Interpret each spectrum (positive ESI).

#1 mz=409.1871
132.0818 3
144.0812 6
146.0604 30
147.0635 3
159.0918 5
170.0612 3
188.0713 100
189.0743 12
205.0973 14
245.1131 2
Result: Composition C22H25N4O4+; not identified further. Confidence 0.99. Retention time: 1.1 min.
Fragment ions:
- 205.0973 C11H13N2O2+
- 188.0713 C11H10NO2+
- 159.0918 C10H11N2+
- 146.0604 C9H8NO+
- 144.0812 C10H10N+
Candidates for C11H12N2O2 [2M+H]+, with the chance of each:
- Tryptophan, NC(Cc1c[nH]c2ccccc12)C(=O)O (30%)
- not listed (70%)

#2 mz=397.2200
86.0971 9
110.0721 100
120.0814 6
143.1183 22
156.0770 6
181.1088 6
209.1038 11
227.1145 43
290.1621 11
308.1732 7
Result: C17H29N6O5+; most likely C17H28N6O5 as [M+H]+. No structure assigned. Confidence 0.99. Retention time: 0.6 min.
Fragment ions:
- 308.1732 C14H22N5O3+ loss of C3H7NO2
- 290.1621 C14H20N5O2+
- 227.1145 C9H15N4O3+
- 209.1038 C9H13N4O2+
- 181.1088 C8H13N4O+
- 156.0770 C6H10N3O2+
- 143.1183 C7H15N2O+
- 120.0814 C8H10N+
- 110.0721 C5H8N3+
- 86.0971 C5H12N+
Candidates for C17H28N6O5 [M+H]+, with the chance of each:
- CC(C)CC(NC(=O)CN)C(=O)NC(Cc1cnc[nH]1)C(=O)NC(C)C(=O)O (in silico) (12%)
- CCC(C)C(NC(=O)CN)C(=O)NC(Cc1cnc[nH]1)C(=O)NC(C)C(=O)O (in silico) (10%)
- not listed (78%)

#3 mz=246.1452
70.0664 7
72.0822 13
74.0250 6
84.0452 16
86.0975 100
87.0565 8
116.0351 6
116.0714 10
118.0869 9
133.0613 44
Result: C10H20N3O4+; most likely C10H19N3O4 as [M+H]+. No structure assigned. Likely class: Carboxylic acids and derivatives. Confidence 0.99. Retention time: 0.3 min.
Fragment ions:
- 133.0613 C4H9N2O3+
- 118.0869 C5H12NO2+
- 116.0714 C5H10NO2+
- 116.0351 C4H6NO3+
- 87.0565 C3H7N2O+
- 86.0975 C5H12N+
- 84.0452 C4H6NO+
Candidates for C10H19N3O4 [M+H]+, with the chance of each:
- Ile-Asn, CCC(C)C(N)C(=O)NC(CC(N)=O)C(=O)O (30%)
- leucylasparagine, CC(C)CC(N)C(=O)NC(CC(N)=O)C(=O)O (10%)
- not listed (60%)

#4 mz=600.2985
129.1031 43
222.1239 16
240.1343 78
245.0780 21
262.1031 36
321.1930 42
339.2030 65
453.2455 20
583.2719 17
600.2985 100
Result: C25H42N7O10+; most likely C25H41N7O10 as [M+H]+. No structure assigned. Confidence 0.99. Retention time: 0.8 min.
Fragment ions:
- 600.2985 precursor
- 583.2719 C25H39N6O10+ loss of NH3
- 262.1031 C7H14N6O5+•
- 240.1343 C11H18N3O3+
- 222.1239 C11H16N3O2+
- 129.1031 C6H13N2O+
Candidates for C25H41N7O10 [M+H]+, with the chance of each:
- CC(C)C(NC(=O)C(CCCCN)NC(=O)C1CCC(=O)N1)C(=O)NC(CC(N)=O)C(=O)NC(CCC(=O)O)C(=O)O (in silico) (15%)
- not listed (85%)

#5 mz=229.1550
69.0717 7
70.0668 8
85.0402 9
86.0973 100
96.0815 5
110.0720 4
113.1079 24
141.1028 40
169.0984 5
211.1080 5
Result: Composition C11H21N2O3+; not identified further. May be an in-source fragment. Confidence 0.99. Retention time: 0.9 min.
Fragment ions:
- 169.0984 C8H13N2O2+ loss of C3H8O
- 141.1028 C7H13N2O+ loss of C4H8O2
- 113.1079 C6H13N2+
- 96.0815 C6H10N+
- 86.0973 C5H12N+
- 85.0402 C3H5N2O+

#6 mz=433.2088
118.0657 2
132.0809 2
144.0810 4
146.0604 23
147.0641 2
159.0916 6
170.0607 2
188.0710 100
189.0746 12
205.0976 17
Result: C21H29N4O6+; most likely C21H28N4O6 as [M+H]+. No structure assigned. Confidence 0.98. Retention time: 1.2 min.
Fragment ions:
- 205.0976 C11H13N2O2+
- 188.0710 C11H10NO2+
- 159.0916 C10H11N2+
- 146.0604 C9H8NO+
- 144.0810 C10H10N+

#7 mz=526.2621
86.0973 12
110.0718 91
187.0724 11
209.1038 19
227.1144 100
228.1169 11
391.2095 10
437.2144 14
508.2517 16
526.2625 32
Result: C22H36N7O8+; most likely C22H35N7O8 as [M+H]+. No structure assigned. Confidence 0.96. Retention time: 1.0 min.
Fragment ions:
- 526.2625 precursor
- 508.2517 C22H34N7O7+ loss of H2O
- 437.2144 C19H29N6O6+ loss of C3H7NO2
- 209.1038 C9H13N4O2+
- 110.0718 C5H8N3+
- 86.0973 C5H12N+
Candidates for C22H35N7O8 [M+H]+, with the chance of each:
- CCC(C)C(NC(=O)CNC(=O)C(N)CCC(=O)O)C(=O)NC(Cc1cnc[nH]1)C(=O)NC(C)C(=O)O (in silico) (14%)
- CC(C)CC(NC(=O)CNC(=O)C(N)CCC(=O)O)C(=O)NC(Cc1cnc[nH]1)C(=O)NC(C)C(=O)O (8%)
- not listed (78%)

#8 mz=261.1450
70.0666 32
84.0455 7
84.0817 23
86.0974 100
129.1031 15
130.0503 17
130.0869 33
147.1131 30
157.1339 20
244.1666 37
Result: C11H21N2O5+; most likely C11H20N2O5 as [M+H]+. No structure assigned. Confidence 0.96. Retention time: 0.5 min.
Fragment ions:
- 157.1339 C8H17N2O+
- 147.1131 C6H15N2O2+
- 130.0869 C6H12NO2+
- 130.0503 C5H8NO3+
- 129.1031 C6H13N2O+
- 86.0974 C5H12N+
- 84.0817 C5H10N+
- 84.0455 C4H6NO+

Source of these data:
Organism: Escherichia coli
Mass spectrometer: impact HD
Preparation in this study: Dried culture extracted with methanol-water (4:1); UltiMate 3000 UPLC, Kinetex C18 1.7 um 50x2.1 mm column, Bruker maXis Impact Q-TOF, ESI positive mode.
Strain: BL21
Extract: methanol-water (4:1)
Study: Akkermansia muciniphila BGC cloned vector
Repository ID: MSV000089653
